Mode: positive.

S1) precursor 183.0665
strong (>30%): 165.054 [C9H9O3+ (loss of H2O)] 137.059 [C8H9O2+ (loss of CH2O2)] 159.966
medium (5-30%): 123.041 97.969 131.976 142.988 115.978 136.991 177.988
Interpretation: C9H11O4+; most likely C9H10O4 as [M+H]+. No structure assigned. Observed at 1.2 min.
Possible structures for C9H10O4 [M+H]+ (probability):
3,5-Dihydroxyphenylpropionoic acid, O=C(O)CCc1cc(O)cc(O)c1 (0.30)
Dihydrocaffeic acid, O=C(O)CCc1ccc(O)c(O)c1 (0.05)
not listed (0.65)

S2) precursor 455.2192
strong (>30%): 177.055 [C10H9O3+] 455.216 [precursor] 279.171 [C15H23N2O3+ (loss of C10H8O3)]
medium (5-30%): 145.029 [C9H5O2+] 280.177 149.059 [C9H9O2+] 178.056 418.139 305.145 284.083
Interpretation: C25H31N2O6+; most likely C25H30N2O6 as [M+H]+. No structure assigned. Observed at 3.6 min.
Possible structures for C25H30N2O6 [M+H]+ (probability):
COc1cc(C=CC(=O)CC(=O)C=Cc2ccc(OCCN)c(OC)c2)ccc1OCCN (0.05)
COc1cc(C=CC(=O)NCCCCCNC(=O)C=Cc2ccc(O)c(OC)c2)ccc1O (in silico) (0.04)
COc1cc(C=CC(=O)N(C)CCCN(C)C(=O)C=Cc2ccc(O)c(OC)c2)ccc1O (0.03)
not listed (0.88)

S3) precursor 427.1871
strong (>30%): 177.055 [C10H9O3+] 265.155 [C14H21N2O3+ (loss of C9H6O3)] 427.186 [precursor] 145.028 [C9H5O2+]
medium (5-30%): 251.140 [C13H19N2O3+ (loss of C10H8O3)] 163.040 [C9H7O3+] 178.057 266.156 117.032
weak (<5%): 146.031
Interpretation: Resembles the [M+H]+ spectrum of Diferuloyl putrescine (COc1cc(C=CC(=O)NCCCCNC(=O)C=Cc2ccc(O)c(OC)c2)ccc1O, m/z 441.2020); the precursor differs by -CH2. So [M+H]+ of C23H26N2O6. The link is tentative. Observed at 3.2 min.

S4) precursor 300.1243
strong (>30%): 300.124 [precursor] 163.040 [C9H7O3+ (loss of C8H11NO)]
medium (5-30%): 121.066 [C8H9O+ (loss of C9H9NO3)] 121.030 292.037 145.028 [C9H5O2+ (loss of C8H13NO2)] 135.045 [C8H7O2+ (loss of C9H11NO2)] 177.056 [C10H9O3+ (loss of C7H9NO)] 237.154 241.962
Interpretation: The ion is C17H18NO4+. Observed at 3.0 min.

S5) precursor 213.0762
strong (>30%): 153.055 [C8H9O3+ (loss of C2H4O2)] 195.062
medium (5-30%): 154.057 187.014 196.068 138.056 83.024 107.051
weak (<5%): 162.010 85.030
Interpretation: The ion is C10H13O5+. Observed at 1.9 min.

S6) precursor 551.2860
strong (>30%): 287.136 549.238 107.047 [C5H8NaO+]
medium (5-30%): 288.132 [C13H19N3NaO3+] 297.148 287.059 378.138 382.965 435.102 441.011
Interpretation: Best structure, with high confidence: Feruloylputrescine, COc1cc(C=CC(=O)NCCCCN)ccc1O (C14H20N2O3, [2M+Na]+). Likely class: Cinnamic acids and derivatives. This ion alone may not settle the call. Observed at 1.9 min.

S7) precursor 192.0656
strong (>30%): 146.060 [C9H8NO+ (loss of CH2O2)] 174.055 [C10H8NO2+ (loss of H2O)]
medium (5-30%): 192.066 [precursor] 128.050 [C9H6N+ (loss of CH2O2 + H2O)] 147.063
weak (<5%): 175.058 132.045
Interpretation: The ion is C10H10NO3+. Likely class: Indoles and derivatives. Observed at 2.2 min.

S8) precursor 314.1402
strong (>30%): 177.054 [C10H9O3+ (loss of C8H11NO)] 149.060 [C9H9O2+ (loss of C9H11NO2)] 314.138 [precursor] 121.064 [C8H9O+ (loss of C10H11NO3)]
medium (5-30%): 264.058 122.068 178.059 150.063 145.030 297.133
Interpretation: The ion is C18H20NO4+. Observed at 3.4 min.

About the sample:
Sample origin: Homo sapiens
Acquired on: impact
Study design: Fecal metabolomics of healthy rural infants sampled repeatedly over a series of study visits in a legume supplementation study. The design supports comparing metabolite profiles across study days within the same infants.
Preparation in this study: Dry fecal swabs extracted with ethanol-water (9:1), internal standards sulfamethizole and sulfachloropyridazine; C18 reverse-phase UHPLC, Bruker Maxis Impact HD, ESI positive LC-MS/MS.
Sample: method: C18 reverse phase, ESI positive, Maxis Impact HD; clinical group: healthy; material: feces; time: day 18; extract: ethanol-water (9:1)
Data set: Malawi Legume Study
Tags: Stool, metabolomics
